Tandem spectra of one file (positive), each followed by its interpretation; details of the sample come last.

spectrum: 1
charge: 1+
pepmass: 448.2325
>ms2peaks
59.0612 [457]
69.0343 [185] <C4H5O+>
71.0863 [95] <C5H11+>
83.0498 [76] <C5H7O+>
85.1019 [77] <C6H13+>
88.1127 [115]
107.0860 [208] <C8H11+>
111.0446 [78] <C6H7O2+>
117.0703 [179] <C9H9+>
119.0859 [999] <C9H11+>
129.0548 [86] <C6H9O3+>
133.0651 [130] <C9H9O+>
135.0807 [560] <C9H11O+>
149.0236 [758] <C8H5O3+>
150.0271 [100]
151.0755 [236] <C9H11O2+>
167.0339 [112] <C8H7O4+>
431.2066 [174] <C24H31O7+ loss of NH3>
-> C24H34NO7+; most likely C24H30O7 as [M+NH4]+. No structure assigned. Confidence 0.92. Observed at 1.8 min.

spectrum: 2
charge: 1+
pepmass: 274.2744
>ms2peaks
57.0708 [24] <C4H9+>
70.0660 [47]
71.0860 [17] <C5H11+>
88.0765 [115]
91.9338 [50]
95.0497 [28]
102.0917 [15]
105.0451 [15]
106.0869 [62]
126.1279 [223]
141.0005 [123]
154.0389 [12]
158.0265 [122]
159.0205 [16]
214.0898 [46]
243.1385 [12]
256.2639 [61] <C16H34NO+ loss of H2O>
274.2743 [999] <C16H36NO2+ precursor>
-> The ion is C16H36NO2+. Confidence 1.00. Observed at 3.6 min.

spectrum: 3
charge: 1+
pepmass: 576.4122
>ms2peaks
57.0707 [458] <C4H9+>
59.0613 [340]
87.0449 [92] <C4H7O2+>
89.0604 [999] <C4H9O2+>
91.9313 [293]
104.1073 [101]
121.0653 [294] <C8H9O+>
133.0863 [497] <C6H13O3+>
147.0802 [85] <C10H11O+>
165.0912 [202] <C10H13O2+>
177.1122 [88] <C8H17O4+>
184.0737 [236]
233.1901 [268] <C16H25O+>
277.2166 [187] <C18H29O2+>
447.2565 [184]
559.3839 [775] <C30H55O9+ loss of NH3>
560.3896 [69]
576.4100 [649] <C30H58NO9+ precursor>
-> C30H58NO9+; most likely C30H54O9 as [M+NH4]+. No structure assigned. Confidence 0.95. Observed at 2.8 min.
Candidates for C30H54O9 [M+NH4]+, with the chance of each: 0.50 Anapoe-X-114, CC(C)(C)CC(C)(C)c1ccc(OCCOCCOCCOCCOCCOCCOCCOCCO)cc1 | 0.11 CCCCCCCCc1ccc(OCCOCCOCCOCCOCCOCCOCCOCCO)cc1 | 0.39 not listed

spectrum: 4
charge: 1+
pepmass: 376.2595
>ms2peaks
57.0708 [136] <C4H9+>
59.0613 [116] <C2H7N2+>
88.1128 [89] <C5H14N+>
91.9339 [15]
123.1171 [12] <C9H15+>
149.8079 [9]
160.0968 [14] <C7H14NO3+>
161.0989 [13]
209.1287 [61] <C11H17N2O2+>
218.1294 [18] <C12H16N3O+>
275.1747 [22] <C16H23N2O2+>
292.2019 [60] <C16H26N3O2+ loss of C5H8O>
293.1857 [70] <C16H25N2O3+ loss of C5H9N>
302.1877 [104] <C17H24N3O2+ loss of C4H10O>
358.2488 [13] <C21H32N3O2+ loss of H2O>
376.2599 [999] <C21H34N3O3+ precursor>
-> The ion is C21H34N3O3+. Confidence 0.99. Observed at 2.0 min.

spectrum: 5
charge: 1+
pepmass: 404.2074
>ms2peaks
59.0613 [406]
69.0344 [138] <C4H5O+>
83.0500 [43] <C5H7O+>
85.0291 [22]
88.1129 [96]
91.9300 [79]
93.0706 [97] <C7H9+>
105.0704 [999] <C8H9+>
106.0739 [56]
119.0495 [110] <C8H7O+>
121.0652 [420] <C8H9O+>
129.0187 [146] <C5H5O4+>
129.0550 [67] <C6H9O3+>
147.0656 [52] <C6H11O4+>
157.0132 [39]
185.0816 [67] <C9H13O4+>
267.1230 [51] <C14H19O5+>
387.1807 [78] <C22H27O6+ loss of NH3>
-> C22H30NO6+; most likely C22H26O6 as [M+NH4]+. No structure assigned. Confidence 0.93. Observed at 2.0 min.
Candidates for C22H26O6 [M+NH4]+, with the chance of each: 0.47 Cc1ccc(C2OC3COC(c4ccc(C)cc4)OC3C(C(O)CO)O2)cc1 | 0.09 Cc1ccc(C2OCC(C(O)C(O)C3COC(c4ccc(C)cc4)O3)O2)cc1 | 0.04 Cc1ccccc1C1OC2COC(c3ccccc3C)OC2C(C(O)CO)O1 | 0.03 Cc1ccc(C2OCC(C3OC(c4ccc(C)cc4)OC3C(O)CO)O2)cc1 | 0.37 not listed

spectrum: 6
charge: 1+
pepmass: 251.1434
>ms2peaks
51.0600 [27]
91.9309 [58]
105.0707 [38] <C8H9+>
119.0496 [134] <C8H7O+>
119.0856 [47] <C9H11+>
145.1029 [36] <C11H13+>
193.1022 [225] <C15H13+ loss of C3H6O>
208.1257 [180]
236.1194 [424]
251.1434 [999] <C18H19O+ precursor>
-> The ion is C18H19O+. Confidence 0.98. Observed at 2.1 min.

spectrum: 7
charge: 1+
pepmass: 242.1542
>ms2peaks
74.0608 [24]
91.0549 [999] <C7H7+>
92.0581 [42]
98.9760 [167]
106.0655 [22]
113.0601 [32]
116.9864 [161]
134.0964 [34]
134.9969 [98]
135.0330 [21]
150.0915 [74] <C9H12NO+ loss of C7H8>
158.0128 [50]
181.1014 [101] <C14H13+ loss of C2H7NO>
242.1542 [396] <C16H20NO+ precursor>
-> The ion is C16H20NO+. Likely class: Benzene and substituted derivatives. Confidence 1.00. Observed at 2.0 min.

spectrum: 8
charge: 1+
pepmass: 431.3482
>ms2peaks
59.0613 [999] <C2H7N2+>
69.0343 [33]
107.0861 [68] <C8H11+>
119.0859 [436] <C9H11+>
135.0807 [163] <C9H11O+>
281.1382 [21]
415.2115 [48]
-> The ion is C23H47N2O5+. Another ion of the same compound would help confirm this. Confidence 0.95. Observed at 3.0 min.

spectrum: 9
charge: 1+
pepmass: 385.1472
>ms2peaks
59.0500 [14] <C3H7O+>
59.0612 [89]
87.0447 [11] <C4H7O2+>
88.1131 [11]
89.0603 [13] <C4H9O2+>
91.9311 [12]
103.0759 [95] <C5H11O2+>
111.0447 [14] <C6H7O2+>
116.1076 [8]
155.0704 [14] <C8H11O3+>
169.0467 [22] <C6H10NaO4+>
173.0811 [42] <C8H13O4+>
195.0638 [10] <C8H12NaO4+>
213.0737 [110] <C8H14NaO5+>
217.1073 [22]
239.0895 [40] <C10H16NaO5+>
258.1384 [8]
385.1473 [999] <C16H26NaO9+ precursor>
-> C16H26NaO9+; most likely C16H26O9 as [M+Na]+. No structure assigned. Likely class: Carboxylic acids and derivatives. Confidence 0.96. Observed at 1.7 min.
Candidates for C16H26O9 [M+Na]+, with the chance of each: 0.10 O=C(O)CCCCC(=O)OCCOC(=O)CCCCC(=O)OCCO (in silico) | 0.90 not listed

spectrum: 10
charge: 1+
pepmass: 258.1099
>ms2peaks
60.0816 [31]
62.0609 [36]
86.0972 [109] <C5H12N+>
91.9338 [30]
102.0918 [113] <C5H12NO+>
104.1076 [999] <C5H14NO+>
105.1110 [30]
113.0603 [109] <C6H9O2+>
123.1171 [30]
125.0000 [150] <C2H6O4P+>
184.0741 [94]
198.1856 [491]
218.1539 [45]
258.1124 [230] <C8H21NO6P+ precursor>
-> The ion is C8H21NO6P+. Confidence 0.93. Observed at 1.8 min.

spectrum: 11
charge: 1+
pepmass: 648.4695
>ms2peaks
57.0708 [226] <C4H9+>
59.0614 [228]
71.0864 [302] <C5H11+>
85.1020 [392] <C6H13+>
87.0447 [294] <C4H7O2+>
89.0604 [999]
91.9297 [82]
121.0652 [332] <C8H9O+>
133.0865 [698]
147.0811 [120] <C10H11O+>
165.0914 [119] <C10H13O2+>
177.1120 [105]
185.1316 [79]
261.2211 [274] <C18H29O+>
305.2484 [349] <C20H33O2+>
349.2769 [76] <C22H37O3+>
631.4440 [445] <C34H63O10+ loss of NH3>
648.4687 [633] <C34H66NO10+ precursor>
-> Level 3: related to the [M+NH4]+ ion of Nonoxynol-9, CCCCCCCCCc1ccc(OCCOCCOCCOCCOCCOCCOCCOCCOCCO)cc1, with +CH2 (+14.0157 Da). Formula C34H62O10, [M+NH4]+. Treat the relationship as a lead only. Observed at 3.5 min.

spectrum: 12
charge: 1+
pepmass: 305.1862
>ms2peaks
59.0613 [48] <C2H7N2+>
69.0342 [31]
84.0815 [27]
91.9337 [29]
96.0816 [82] <C6H10N+>
98.0608 [35]
113.0602 [353] <C6H9O2+>
114.0634 [35]
138.0916 [24]
140.1072 [186] <C8H14NO+>
156.1021 [999] <C8H14NO2+>
157.1054 [53]
171.0841 [95]
183.0419 [28]
245.1651 [39]
247.0133 [36]
289.0251 [23]
305.1871 [242] <C17H25N2O3+ precursor>
-> C17H25N2O3+; most likely C17H24N2O3 as [M+H]+. No structure assigned. Confidence 0.76. Observed at 1.8 min.
Candidates for C17H24N2O3 [M+H]+, with the chance of each: 0.18 N-Methylnorcarfentanil, CCC(=O)N(c1ccccc1)C1(C(=O)OC)CCN(C)CC1 | 0.82 not listed

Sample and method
Species: Homo sapiens
Mass spectrometer: Q-Exactive
Preparation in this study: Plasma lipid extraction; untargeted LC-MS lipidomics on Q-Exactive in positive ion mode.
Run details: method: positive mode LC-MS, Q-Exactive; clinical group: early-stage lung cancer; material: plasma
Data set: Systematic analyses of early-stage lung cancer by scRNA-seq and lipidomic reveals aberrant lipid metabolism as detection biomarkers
